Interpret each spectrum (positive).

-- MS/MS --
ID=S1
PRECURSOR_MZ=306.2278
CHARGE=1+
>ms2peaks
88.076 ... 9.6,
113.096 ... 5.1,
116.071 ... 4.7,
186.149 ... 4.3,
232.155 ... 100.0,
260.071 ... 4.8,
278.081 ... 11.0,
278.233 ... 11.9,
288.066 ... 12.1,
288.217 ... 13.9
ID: C15H32NO5+; most likely C15H31NO5 as [M+H]+. No structure assigned. Estimated probability 0.94. Eluted at 213 s.
Fragment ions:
  288.217 = C15H30NO4+ (H2O lost)
  278.233 = C14H32NO4+ (CO lost)
  232.155 = C11H22NO4+ (C4H10O lost)
  186.149 = C10H20NO2+
  116.071 = C5H10NO2+
  113.096 = C7H13O+
  88.076 = C4H10NO+
Ranked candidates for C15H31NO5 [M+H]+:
  CCCCOCC(O)CN(C=O)CC(O)COCCCC (in silico) 0.16
  not listed 0.84

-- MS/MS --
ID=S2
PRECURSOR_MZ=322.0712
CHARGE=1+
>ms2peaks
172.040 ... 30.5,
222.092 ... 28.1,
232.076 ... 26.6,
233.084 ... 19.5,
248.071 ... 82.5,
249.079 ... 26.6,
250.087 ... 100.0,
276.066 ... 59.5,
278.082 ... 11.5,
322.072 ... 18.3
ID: C18H12NO5+; most likely C18H11NO5 as [M+H]+. No structure assigned. Estimated probability 0.92. Eluted at 216 s.
Fragment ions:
  322.072 = C18H12NO5+ precursor
  278.082 = C17H12NO3+ (CO2 lost)
  276.066 = C17H10NO3+ (CH2O2 lost)
  250.087 = C16H12NO2+ (C2O3 lost)
  249.079 = C16H11NO2+•
  248.071 = C16H10NO2+ (C2H2O3 lost)
  233.084 = C16H11NO+•
  232.076 = C16H10NO+ (C2H2O4 lost)
  222.092 = C15H12NO+ (C3O4 lost)
  172.040 = C10H6NO2+

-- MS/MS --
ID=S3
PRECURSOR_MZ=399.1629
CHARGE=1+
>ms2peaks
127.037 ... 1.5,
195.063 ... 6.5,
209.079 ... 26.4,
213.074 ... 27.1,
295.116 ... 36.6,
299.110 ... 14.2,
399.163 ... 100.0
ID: C17H28NaO9+; most likely C17H28O9 as [M+Na]+. No structure assigned. Estimated probability 0.99. Eluted at 220 s.
Fragment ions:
  399.163 = C17H28NaO9+ precursor
  299.110 = C12H20NaO7+
  295.116 = C13H20NaO6+
  213.074 = C8H14NaO5+
  209.079 = C9H14NaO4+
  195.063 = C8H12NaO4+
  127.037 = C4H8NaO3+
Ranked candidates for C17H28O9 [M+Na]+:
  COC(=O)CC(C)OC(=O)CC(C)OC(=O)CC(C)OC(=O)CC(C)O (in silico) 0.20
  not listed 0.80

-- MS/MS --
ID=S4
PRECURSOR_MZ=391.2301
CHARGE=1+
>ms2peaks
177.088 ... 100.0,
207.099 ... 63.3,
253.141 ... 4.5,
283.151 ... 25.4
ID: Hexa(methoxymethyl)melamine, C15H30N6O6, [M+H]+, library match (level 2). SMILES COCN(COC)c1nc(N(COC)COC)nc(N(COC)COC)n1. Eluted at 208 s.
Fragment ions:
  207.099 = C8H11N6O+
  177.088 = C7H9N6+

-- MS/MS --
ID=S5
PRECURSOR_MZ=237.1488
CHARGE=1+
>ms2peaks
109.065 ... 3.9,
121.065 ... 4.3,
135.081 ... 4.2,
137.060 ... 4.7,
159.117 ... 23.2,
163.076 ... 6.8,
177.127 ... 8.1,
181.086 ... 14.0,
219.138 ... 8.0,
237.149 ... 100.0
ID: The ion is C14H21O3+. Estimated probability 1.00. Eluted at 206 s.
Fragment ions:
  237.149 = C14H21O3+ precursor
  219.138 = C14H19O2+ (H2O lost)
  181.086 = C10H13O3+ (C4H8 lost)
  177.127 = C12H17O+ (C2H4O2 lost)
  163.076 = C10H11O2+ (C4H10O lost)
  159.117 = C12H15+ (C2H6O3 lost)
  137.060 = C8H9O2+
  135.081 = C9H11O+
  121.065 = C8H9O+
  109.065 = C7H9O+

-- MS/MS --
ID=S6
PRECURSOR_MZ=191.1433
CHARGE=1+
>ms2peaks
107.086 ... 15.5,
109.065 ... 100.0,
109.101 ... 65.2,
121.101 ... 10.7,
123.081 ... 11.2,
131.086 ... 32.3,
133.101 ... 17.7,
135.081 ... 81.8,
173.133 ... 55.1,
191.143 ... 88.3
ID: The ion is C13H19O+. Estimated probability 1.00. Eluted at 198 s.
Fragment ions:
  191.143 = C13H19O+ precursor
  173.133 = C13H17+ (H2O lost)
  135.081 = C9H11O+ (C4H8 lost)
  133.101 = C10H13+ (C3H6O lost)
  131.086 = C10H11+ (C3H8O lost)
  123.081 = C8H11O+ (C5H8 lost)
  121.101 = C9H13+ (C4H6O lost)
  109.101 = C8H13+ (C5H6O lost)
  109.065 = C7H9O+ (C6H10 lost)
  107.086 = C8H11+ (C5H8O lost)

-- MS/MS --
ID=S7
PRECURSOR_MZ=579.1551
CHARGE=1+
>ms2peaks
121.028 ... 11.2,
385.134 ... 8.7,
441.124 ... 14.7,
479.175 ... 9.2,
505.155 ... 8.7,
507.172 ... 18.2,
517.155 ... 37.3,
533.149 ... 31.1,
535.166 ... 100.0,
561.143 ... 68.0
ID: C36H23N2O6+; most likely C36H22N2O6 as [M+H]+. No structure assigned. Estimated probability 0.94. Eluted at 218 s.
Fragment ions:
  561.143 = C36H21N2O5+ (H2O lost)
  535.166 = C35H23N2O4+ (CO2 lost)
  533.149 = C35H21N2O4+ (CH2O2 lost)
  517.155 = C35H21N2O3+ (CH2O3 lost)
  507.172 = C34H23N2O3+ (C2O3 lost)
  505.155 = C34H21N2O3+ (C2H2O3 lost)
  479.175 = C33H23N2O2+ (C3O4 lost)
  441.124 = C29H17N2O3+
  385.134 = C27H17N2O+
  121.028 = C7H5O2+

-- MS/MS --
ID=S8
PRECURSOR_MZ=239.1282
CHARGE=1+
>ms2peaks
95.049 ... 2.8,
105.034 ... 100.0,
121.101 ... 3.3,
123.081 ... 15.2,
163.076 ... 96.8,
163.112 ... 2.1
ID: C13H19O4+; most likely C13H18O4 as [M+H]+. No structure assigned. Likely class: Benzene and substituted derivatives. Estimated probability 0.97. Eluted at 212 s.
Fragment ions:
  163.076 = C10H11O2+ (C3H8O2 lost)
  123.081 = C8H11O+
  105.034 = C7H5O+

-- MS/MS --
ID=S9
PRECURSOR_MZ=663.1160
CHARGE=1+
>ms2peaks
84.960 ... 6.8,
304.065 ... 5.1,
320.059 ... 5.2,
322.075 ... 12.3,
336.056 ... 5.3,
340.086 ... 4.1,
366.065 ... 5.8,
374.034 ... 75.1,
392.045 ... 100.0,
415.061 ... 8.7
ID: Unassigned. Eluted at 226 s.

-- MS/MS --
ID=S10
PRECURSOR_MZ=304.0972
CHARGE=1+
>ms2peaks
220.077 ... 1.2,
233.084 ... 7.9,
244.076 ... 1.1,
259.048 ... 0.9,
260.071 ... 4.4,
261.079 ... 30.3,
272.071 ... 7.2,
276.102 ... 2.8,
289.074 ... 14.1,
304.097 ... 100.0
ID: C19H14NO3+; most likely C19H13NO3 as [M+H]+. No structure assigned. Estimated probability 0.88. Eluted at 232 s.
Fragment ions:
  304.097 = C19H14NO3+ precursor
  289.074 = C18H11NO3+•
  276.102 = C18H14NO2+ (CO lost)
  272.071 = C18H10NO2+ (CH4O lost)
  261.079 = C17H11NO2+•
  260.071 = C17H10NO2+ (C2H4O lost)
  233.084 = C16H11NO+•
Ranked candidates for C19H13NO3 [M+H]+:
  8-(1H-indol-3-yl)-2-methoxynaphthalene-1,4-dione, COC1=CC(=O)c2cccc(-c3c[nH]c4ccccc34)c2C1=O 0.30
  not listed 0.70

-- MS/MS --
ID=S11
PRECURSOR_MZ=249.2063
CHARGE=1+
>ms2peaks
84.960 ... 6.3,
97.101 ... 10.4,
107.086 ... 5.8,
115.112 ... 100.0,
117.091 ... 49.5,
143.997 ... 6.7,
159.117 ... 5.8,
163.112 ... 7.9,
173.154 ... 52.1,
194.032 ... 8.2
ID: C13H29O4+; most likely C13H28O4 as [M+H]+. No structure assigned. Estimated probability 0.97. Eluted at 230 s.
Fragment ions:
  173.154 = C10H21O2+ (C3H8O2 lost)
  117.091 = C6H13O2+
  115.112 = C7H15O+
  107.086 = C8H11+
  97.101 = C7H13+
Ranked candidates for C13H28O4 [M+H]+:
  Tri(propylene glycol) butyl ether, CCCCOCC(C)OCC(C)OCC(C)O 0.30
  2-[2-(2-butoxypropoxy)propoxy]propan-1-ol, CCCCOC(C)COC(C)COC(C)CO 0.08
  1-[1-(2-butoxypropoxy)propan-2-yloxy]propan-2-ol, CCCCOC(C)COCC(C)OCC(C)O 0.04
  not listed 0.58

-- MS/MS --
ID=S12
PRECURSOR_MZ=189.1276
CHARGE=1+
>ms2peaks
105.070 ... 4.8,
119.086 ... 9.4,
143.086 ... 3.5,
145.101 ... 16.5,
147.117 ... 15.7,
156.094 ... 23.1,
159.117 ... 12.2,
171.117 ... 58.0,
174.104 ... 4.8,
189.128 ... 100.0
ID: The ion is C13H17O+. Estimated probability 1.00. Eluted at 214 s.
Fragment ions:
  189.128 = C13H17O+ precursor
  171.117 = C13H15+ (H2O lost)
  159.117 = C12H15+ (CH2O lost)
  156.094 = C12H12+•
  147.117 = C11H15+ (C2H2O lost)
  145.101 = C11H13+ (C2H4O lost)
  143.086 = C11H11+ (C2H6O lost)
  119.086 = C9H11+ (C4H6O lost)
  105.070 = C8H9+ (C5H8O lost)

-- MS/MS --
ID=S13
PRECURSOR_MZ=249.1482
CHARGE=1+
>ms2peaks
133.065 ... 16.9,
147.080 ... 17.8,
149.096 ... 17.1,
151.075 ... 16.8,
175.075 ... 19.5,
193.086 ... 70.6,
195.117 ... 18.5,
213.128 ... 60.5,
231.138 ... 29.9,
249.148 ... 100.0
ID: C15H21O3+; most likely C15H20O3 as [M+H]+. No structure assigned. Estimated probability 0.87. Eluted at 199 s.
Fragment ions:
  249.148 = C15H21O3+ precursor
  231.138 = C15H19O2+ (H2O lost)
  213.128 = C15H17O+ (2 H2O lost)
  195.117 = C15H15+ (3 H2O lost)
  193.086 = C11H13O3+ (C4H8 lost)
  175.075 = C11H11O2+ (C4H10O lost)
  151.075 = C9H11O2+ (C6H10O lost)
  149.096 = C10H13O+
  147.080 = C10H11O+
  133.065 = C9H9O+

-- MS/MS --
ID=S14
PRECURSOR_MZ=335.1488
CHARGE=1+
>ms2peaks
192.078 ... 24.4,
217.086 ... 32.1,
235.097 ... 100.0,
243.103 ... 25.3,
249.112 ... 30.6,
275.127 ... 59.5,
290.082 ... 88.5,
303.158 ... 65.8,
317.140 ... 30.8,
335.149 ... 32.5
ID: The ion is C18H23O6+. Estimated probability 0.99. Eluted at 209 s.
Fragment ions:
  335.149 = C18H23O6+ precursor
  317.140 = C18H21O5+ (H2O lost)
  275.127 = C16H19O4+ (C2H4O2 lost)
  249.112 = C14H17O4+ (C4H6O2 lost)
  235.097 = C13H15O4+
  217.086 = C13H13O3+
  192.078 = C11H12O3+•

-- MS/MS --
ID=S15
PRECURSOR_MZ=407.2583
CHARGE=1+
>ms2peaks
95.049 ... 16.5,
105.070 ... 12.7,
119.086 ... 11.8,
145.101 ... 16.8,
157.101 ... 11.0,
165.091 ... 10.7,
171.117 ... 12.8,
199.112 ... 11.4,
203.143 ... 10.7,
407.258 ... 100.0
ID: Tentative composition C27H35O3+. Estimated probability 0.84. Eluted at 235 s.
Fragment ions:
  407.258 = C27H35O3+ precursor
  203.143 = C14H19O+
  199.112 = C14H15O+
  171.117 = C13H15+
  165.091 = C10H13O2+
  157.101 = C12H13+
  145.101 = C11H13+
  119.086 = C9H11+
  105.070 = C8H9+
  95.049 = C6H7O+

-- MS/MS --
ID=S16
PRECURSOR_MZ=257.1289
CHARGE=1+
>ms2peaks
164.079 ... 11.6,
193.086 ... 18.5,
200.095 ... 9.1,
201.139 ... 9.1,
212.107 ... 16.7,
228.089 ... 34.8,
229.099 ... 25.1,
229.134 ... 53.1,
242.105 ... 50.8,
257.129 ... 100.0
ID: The ion is C15H17N2O2+. Estimated probability 1.00. Eluted at 214 s.
Fragment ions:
  257.129 = C15H17N2O2+ precursor
  242.105 = C14H14N2O2+•
  229.134 = C14H17N2O+ (CO lost)
  228.089 = C13H12N2O2+•
  212.107 = C14H14NO+ (CH3NO lost)
  201.139 = C13H17N2+ (C2O2 lost)
  200.095 = C12H12N2O+•

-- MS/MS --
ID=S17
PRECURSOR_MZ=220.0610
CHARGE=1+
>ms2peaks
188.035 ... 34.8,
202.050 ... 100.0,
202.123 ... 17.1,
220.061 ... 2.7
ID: C11H10NO4+; most likely C11H9NO4 as [M+H]+. No structure assigned. Estimated probability 0.74. Eluted at 198 s.
Fragment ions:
  220.061 = C11H10NO4+ precursor
  202.050 = C11H8NO3+ (H2O lost)
  188.035 = C10H6NO3+ (CH4O lost)

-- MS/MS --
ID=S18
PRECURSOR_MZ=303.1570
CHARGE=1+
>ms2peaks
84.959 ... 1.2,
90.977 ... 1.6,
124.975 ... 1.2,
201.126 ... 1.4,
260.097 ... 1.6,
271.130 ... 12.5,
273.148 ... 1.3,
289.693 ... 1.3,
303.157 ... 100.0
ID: The ion is C16H24NaO4+. Estimated probability 0.92. Eluted at 200 s.
Fragment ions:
  303.157 = C16H24NaO4+ precursor
  271.130 = C15H20NaO3+ (CH4O lost)
Ranked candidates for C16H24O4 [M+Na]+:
  C=C1C(=O)OC2C1CCC(C)(OC)C1CCC(C)(O)C21 0.20
  COC12CC3(C)CCCC(C)C3(O)CC1=C(C)C(=O)O2 0.05
  not listed 0.75

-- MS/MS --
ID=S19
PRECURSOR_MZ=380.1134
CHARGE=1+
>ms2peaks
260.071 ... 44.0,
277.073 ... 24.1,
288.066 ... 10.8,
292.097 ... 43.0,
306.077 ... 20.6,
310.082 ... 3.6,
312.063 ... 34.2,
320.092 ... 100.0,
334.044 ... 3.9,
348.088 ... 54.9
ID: Tentative composition C21H18NO6+. Estimated probability 0.88. Eluted at 231 s.
Fragment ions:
  348.088 = C20H14NO5+ (CH4O lost)
  320.092 = C19H14NO4+ (C2H4O2 lost)
  312.063 = C17H12O6+•
  306.077 = C18H12NO4+ (C3H6O2 lost)
  292.097 = C18H14NO3+ (C3H4O3 lost)
  288.066 = C18H10NO3+ (C3H8O3 lost)
  277.073 = C17H11NO3+•
  260.071 = C17H10NO2+

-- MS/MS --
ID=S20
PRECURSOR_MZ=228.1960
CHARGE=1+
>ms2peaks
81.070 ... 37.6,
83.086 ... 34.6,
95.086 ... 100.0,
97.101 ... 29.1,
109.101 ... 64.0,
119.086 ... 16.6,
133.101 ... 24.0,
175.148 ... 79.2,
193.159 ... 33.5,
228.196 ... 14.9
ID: The ion is C13H26NO2+. Estimated probability 1.00. Eluted at 236 s.
Fragment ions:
  228.196 = C13H26NO2+ precursor
  193.159 = C13H21O+ (H2O + NH3 lost)
  175.148 = C13H19+ (2 H2O + NH3 lost)
  133.101 = C10H13+ (C3H13NO2 lost)
  119.086 = C9H11+
  109.101 = C8H13+
  97.101 = C7H13+
  95.086 = C7H11+
  83.086 = C6H11+
  81.070 = C6H9+

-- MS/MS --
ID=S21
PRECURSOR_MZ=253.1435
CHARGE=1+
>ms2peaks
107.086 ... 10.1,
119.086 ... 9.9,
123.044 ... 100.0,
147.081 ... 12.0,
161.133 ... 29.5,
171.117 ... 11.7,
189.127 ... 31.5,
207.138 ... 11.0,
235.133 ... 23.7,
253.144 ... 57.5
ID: The ion is C14H21O4+. Estimated probability 1.00. Eluted at 239 s.
Fragment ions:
  253.144 = C14H21O4+ precursor
  235.133 = C14H19O3+ (H2O lost)
  207.138 = C13H19O2+ (CH2O2 lost)
  189.127 = C13H17O+ (CH2O2 + H2O lost)
  171.117 = C13H15+ (CH6O4 lost)
  161.133 = C12H17+ (C2H4O4 lost)
  147.081 = C10H11O+
  123.044 = C7H7O2+
  119.086 = C9H11+
  107.086 = C8H11+

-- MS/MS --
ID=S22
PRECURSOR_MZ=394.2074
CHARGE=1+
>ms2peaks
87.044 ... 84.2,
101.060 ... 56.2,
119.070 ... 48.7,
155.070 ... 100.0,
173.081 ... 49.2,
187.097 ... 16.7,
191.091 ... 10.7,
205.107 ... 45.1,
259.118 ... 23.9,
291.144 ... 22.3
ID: C17H32NO9+; most likely C17H28O9 as [M+NH4]+. No structure assigned. Estimated probability 0.89. Eluted at 220 s.
Fragment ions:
  291.144 = C13H23O7+
  259.118 = C12H19O6+
  205.107 = C9H17O5+
  191.091 = C8H15O5+
  187.097 = C9H15O4+
  173.081 = C8H13O4+
  155.070 = C8H11O3+
  119.070 = C5H11O3+
  101.060 = C5H9O2+
  87.044 = C4H7O2+
Ranked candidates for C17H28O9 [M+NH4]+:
  COC(=O)CC(C)OC(=O)CC(C)OC(=O)CC(C)OC(=O)CC(C)O (in silico) 0.18
  not listed 0.82

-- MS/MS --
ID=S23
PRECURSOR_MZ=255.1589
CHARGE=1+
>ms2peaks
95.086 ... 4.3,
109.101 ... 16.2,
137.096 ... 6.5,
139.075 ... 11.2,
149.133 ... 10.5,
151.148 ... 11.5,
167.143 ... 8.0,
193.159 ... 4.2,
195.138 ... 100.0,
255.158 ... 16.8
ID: The ion is C14H23O4+. Estimated probability 0.99. Eluted at 239 s.
Fragment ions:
  255.158 = C14H23O4+ precursor
  195.138 = C12H19O2+ (C2H4O2 lost)
  193.159 = C13H21O+ (CH2O3 lost)
  167.143 = C11H19O+ (C3H4O3 lost)
  151.148 = C11H19+
  149.133 = C11H17+
  139.075 = C8H11O2+
  137.096 = C9H13O+
  109.101 = C8H13+
  95.086 = C7H11+

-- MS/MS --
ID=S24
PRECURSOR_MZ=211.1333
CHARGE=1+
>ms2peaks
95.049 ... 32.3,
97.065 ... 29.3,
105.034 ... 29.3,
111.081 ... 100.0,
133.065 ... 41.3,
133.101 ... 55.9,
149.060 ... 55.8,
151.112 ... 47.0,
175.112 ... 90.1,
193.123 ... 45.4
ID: The ion is C12H19O3+. Estimated probability 1.00. Eluted at 195 s.
Fragment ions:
  193.123 = C12H17O2+ (H2O lost)
  175.112 = C12H15O+ (2 H2O lost)
  151.112 = C10H15O+ (C2H4O2 lost)
  149.060 = C9H9O2+ (C3H10O lost)
  133.101 = C10H13+ (C2H6O3 lost)
  133.065 = C9H9O+ (C3H10O2 lost)
  111.081 = C7H11O+
  105.034 = C7H5O+
  97.065 = C6H9O+
  95.049 = C6H7O+

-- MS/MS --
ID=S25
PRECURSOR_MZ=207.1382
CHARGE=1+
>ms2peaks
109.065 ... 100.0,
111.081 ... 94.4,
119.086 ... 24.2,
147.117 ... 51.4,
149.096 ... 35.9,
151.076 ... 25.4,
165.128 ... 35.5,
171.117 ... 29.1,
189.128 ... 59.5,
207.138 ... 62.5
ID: The ion is C13H19O2+. Estimated probability 1.00. Eluted at 220 s.
Fragment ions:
  207.138 = C13H19O2+ precursor
  189.128 = C13H17O+ (H2O lost)
  171.117 = C13H15+ (2 H2O lost)
  165.128 = C11H17O+ (C2H2O lost)
  151.076 = C9H11O2+ (C4H8 lost)
  149.096 = C10H13O+ (C3H6O lost)
  147.117 = C11H15+ (C2H4O2 lost)
  119.086 = C9H11+ (C4H8O2 lost)
  111.081 = C7H11O+ (C6H8O lost)
  109.065 = C7H9O+ (C6H10O lost)

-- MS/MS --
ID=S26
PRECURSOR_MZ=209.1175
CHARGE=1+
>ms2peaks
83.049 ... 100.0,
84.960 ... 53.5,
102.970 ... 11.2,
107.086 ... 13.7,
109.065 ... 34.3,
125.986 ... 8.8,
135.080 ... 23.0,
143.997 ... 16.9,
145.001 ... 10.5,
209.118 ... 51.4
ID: The ion is C12H17O3+. Estimated probability 0.97. Eluted at 200 s.
Fragment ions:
  209.118 = C12H17O3+ precursor
  135.080 = C9H11O+ (C3H6O2 lost)
  109.065 = C7H9O+
  107.086 = C8H11+
  83.049 = C5H7O+

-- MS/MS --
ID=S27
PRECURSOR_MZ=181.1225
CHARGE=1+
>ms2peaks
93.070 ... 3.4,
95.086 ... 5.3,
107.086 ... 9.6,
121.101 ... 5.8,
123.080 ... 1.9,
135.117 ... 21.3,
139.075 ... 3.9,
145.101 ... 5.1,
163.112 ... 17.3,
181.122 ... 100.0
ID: Dihydroactinidiolide, C11H16O2, [M+H]+, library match (level 2). SMILES CC1(C)CCCC2(C)OC(=O)C=C12. Eluted at 225 s.
Fragment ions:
  181.122 = C11H17O2+ precursor
  163.112 = C11H15O+ (H2O lost)
  145.101 = C11H13+ (2 H2O lost)
  139.075 = C8H11O2+ (C3H6 lost)
  135.117 = C10H15+ (CH2O2 lost)
  123.080 = C8H11O+ (C3H6O lost)
  121.101 = C9H13+ (C2H4O2 lost)
  107.086 = C8H11+ (C3H6O2 lost)
  95.086 = C7H11+ (C4H6O2 lost)
  93.070 = C7H9+ (C4H8O2 lost)

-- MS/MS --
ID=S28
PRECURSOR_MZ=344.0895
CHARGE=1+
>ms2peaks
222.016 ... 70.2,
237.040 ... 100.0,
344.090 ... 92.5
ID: The ion is C19H15NNaO4+. Another ion of the same compound would help confirm this. Estimated probability 0.98. Eluted at 203 s.
Fragment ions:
  344.090 = C19H15NNaO4+ precursor
  237.040 = C12H8NNaO3+•

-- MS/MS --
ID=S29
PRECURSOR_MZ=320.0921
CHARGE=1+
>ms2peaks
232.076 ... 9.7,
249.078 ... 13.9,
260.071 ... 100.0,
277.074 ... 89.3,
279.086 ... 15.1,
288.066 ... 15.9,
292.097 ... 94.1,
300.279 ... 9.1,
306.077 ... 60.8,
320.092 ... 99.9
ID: The ion is C19H14NO4+. Estimated probability 1.00. Eluted at 207 s.
Fragment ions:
  320.092 = C19H14NO4+ precursor
  306.077 = C18H12NO4+ (CH2 lost)
  292.097 = C18H14NO3+ (CO lost)
  288.066 = C18H10NO3+ (CH4O lost)
  277.074 = C17H11NO3+•
  260.071 = C17H10NO2+ (C2H4O2 lost)
  249.078 = C16H11NO2+•
  232.076 = C16H10NO+ (C3H4O3 lost)

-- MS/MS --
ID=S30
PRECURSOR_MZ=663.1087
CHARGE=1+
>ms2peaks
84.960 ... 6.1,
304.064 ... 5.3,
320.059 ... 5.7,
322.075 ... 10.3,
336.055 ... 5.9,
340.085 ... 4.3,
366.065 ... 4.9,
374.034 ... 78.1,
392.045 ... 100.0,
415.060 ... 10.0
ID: Unassigned. Eluted at 225 s.

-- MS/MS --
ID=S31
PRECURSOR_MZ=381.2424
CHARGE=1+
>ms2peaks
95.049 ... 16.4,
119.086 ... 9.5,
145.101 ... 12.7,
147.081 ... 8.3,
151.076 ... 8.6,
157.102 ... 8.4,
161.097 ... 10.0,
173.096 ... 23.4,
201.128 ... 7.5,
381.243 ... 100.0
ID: The ion is C25H33O3+. Estimated probability 0.96. Eluted at 223 s.
Fragment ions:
  381.243 = C25H33O3+ precursor
  201.128 = C14H17O+
  173.096 = C12H13O+
  161.097 = C11H13O+
  157.102 = C12H13+
  151.076 = C9H11O2+
  147.081 = C10H11O+
  145.101 = C11H13+
  119.086 = C9H11+
  95.049 = C6H7O+

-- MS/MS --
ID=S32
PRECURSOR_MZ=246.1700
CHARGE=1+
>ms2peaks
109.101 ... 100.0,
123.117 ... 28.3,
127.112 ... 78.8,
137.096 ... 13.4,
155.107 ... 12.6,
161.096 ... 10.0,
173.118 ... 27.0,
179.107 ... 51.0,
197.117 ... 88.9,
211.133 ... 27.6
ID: The ion is C12H24NO4+. Likely class: Keto acids and derivatives. Estimated probability 1.00. Eluted at 202 s.
Fragment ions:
  211.133 = C12H19O3+ (H2O + NH3 lost)
  197.117 = C11H17O3+ (CH7NO lost)
  179.107 = C11H15O2+ (CH9NO2 lost)
  173.118 = C9H17O3+ (C3H7NO lost)
  161.096 = C11H13O+ (CH11NO3 lost)
  155.107 = C9H15O2+ (C3H9NO2 lost)
  137.096 = C9H13O+
  127.112 = C8H15O+
  123.117 = C9H15+
  109.101 = C8H13+

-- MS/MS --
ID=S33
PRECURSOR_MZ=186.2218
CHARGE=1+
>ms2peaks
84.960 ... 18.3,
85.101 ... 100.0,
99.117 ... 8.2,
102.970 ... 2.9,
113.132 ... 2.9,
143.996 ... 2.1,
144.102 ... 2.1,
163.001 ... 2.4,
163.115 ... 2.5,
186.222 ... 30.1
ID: The ion is C12H28N+. Estimated probability 0.99. Eluted at 211 s.
Fragment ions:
  186.222 = C12H28N+ precursor
  99.117 = C7H15+ (C5H13N lost)
  85.101 = C6H13+

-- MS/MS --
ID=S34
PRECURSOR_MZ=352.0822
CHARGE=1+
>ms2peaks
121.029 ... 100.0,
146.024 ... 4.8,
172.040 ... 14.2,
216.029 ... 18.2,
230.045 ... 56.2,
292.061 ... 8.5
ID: The ion is C19H14NO6+. Estimated probability 0.97. Eluted at 220 s.
Fragment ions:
  292.061 = C17H10NO4+ (C2H4O2 lost)
  230.045 = C12H8NO4+
  216.029 = C11H6NO4+
  172.040 = C10H6NO2+
  121.029 = C7H5O2+

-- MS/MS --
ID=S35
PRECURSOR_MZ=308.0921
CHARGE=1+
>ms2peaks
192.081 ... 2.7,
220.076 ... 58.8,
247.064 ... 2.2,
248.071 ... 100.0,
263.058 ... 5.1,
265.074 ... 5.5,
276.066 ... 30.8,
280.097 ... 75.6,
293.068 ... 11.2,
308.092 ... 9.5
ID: The ion is C18H14NO4+. Estimated probability 1.00. Eluted at 210 s.
Fragment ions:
  308.092 = C18H14NO4+ precursor
  293.068 = C17H11NO4+•
  280.097 = C17H14NO3+ (CO lost)
  276.066 = C17H10NO3+ (CH4O lost)
  248.071 = C16H10NO2+ (C2H4O2 lost)
  220.076 = C15H10NO+ (C3H4O3 lost)

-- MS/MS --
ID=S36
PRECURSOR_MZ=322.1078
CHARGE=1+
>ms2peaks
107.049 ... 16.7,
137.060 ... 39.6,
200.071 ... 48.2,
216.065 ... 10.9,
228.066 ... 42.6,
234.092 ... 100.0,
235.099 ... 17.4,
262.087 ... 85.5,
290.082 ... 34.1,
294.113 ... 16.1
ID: The ion is C19H16NO4+. Estimated probability 1.00. Eluted at 203 s.
Fragment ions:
  294.113 = C18H16NO3+ (CO lost)
  290.082 = C18H12NO3+ (CH4O lost)
  262.087 = C17H12NO2+ (C2H4O2 lost)
  235.099 = C16H13NO+•
  234.092 = C16H12NO+ (C3H4O3 lost)
  228.066 = C13H10NO3+ (C6H6O lost)
  216.065 = C12H10NO3+
  200.071 = C12H10NO2+
  137.060 = C8H9O2+
  107.049 = C7H7O+

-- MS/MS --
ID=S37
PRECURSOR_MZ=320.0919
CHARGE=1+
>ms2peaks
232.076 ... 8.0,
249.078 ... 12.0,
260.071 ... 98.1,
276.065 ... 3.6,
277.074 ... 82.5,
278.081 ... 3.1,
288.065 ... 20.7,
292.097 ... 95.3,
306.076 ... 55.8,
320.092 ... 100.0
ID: The ion is C19H14NO4+. Estimated probability 1.00. Eluted at 237 s.
Fragment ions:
  320.092 = C19H14NO4+ precursor
  306.076 = C18H12NO4+ (CH2 lost)
  292.097 = C18H14NO3+ (CO lost)
  288.065 = C18H10NO3+ (CH4O lost)
  277.074 = C17H11NO3+•
  260.071 = C17H10NO2+ (C2H4O2 lost)
  249.078 = C16H11NO2+•
  232.076 = C16H10NO+ (C3H4O3 lost)

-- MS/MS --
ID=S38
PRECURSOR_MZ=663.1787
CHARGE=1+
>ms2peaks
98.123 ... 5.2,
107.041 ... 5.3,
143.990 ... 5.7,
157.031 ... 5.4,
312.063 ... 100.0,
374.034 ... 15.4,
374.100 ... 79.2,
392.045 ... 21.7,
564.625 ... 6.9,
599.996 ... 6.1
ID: No annotation. Eluted at 238 s.

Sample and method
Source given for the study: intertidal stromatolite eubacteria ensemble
Acquired on: Q Exactive
Study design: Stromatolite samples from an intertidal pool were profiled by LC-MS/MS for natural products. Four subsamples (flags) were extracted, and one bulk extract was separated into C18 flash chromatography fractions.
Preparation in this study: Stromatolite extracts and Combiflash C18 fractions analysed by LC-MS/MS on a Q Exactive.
Sample: setting: intertidal pool
Project: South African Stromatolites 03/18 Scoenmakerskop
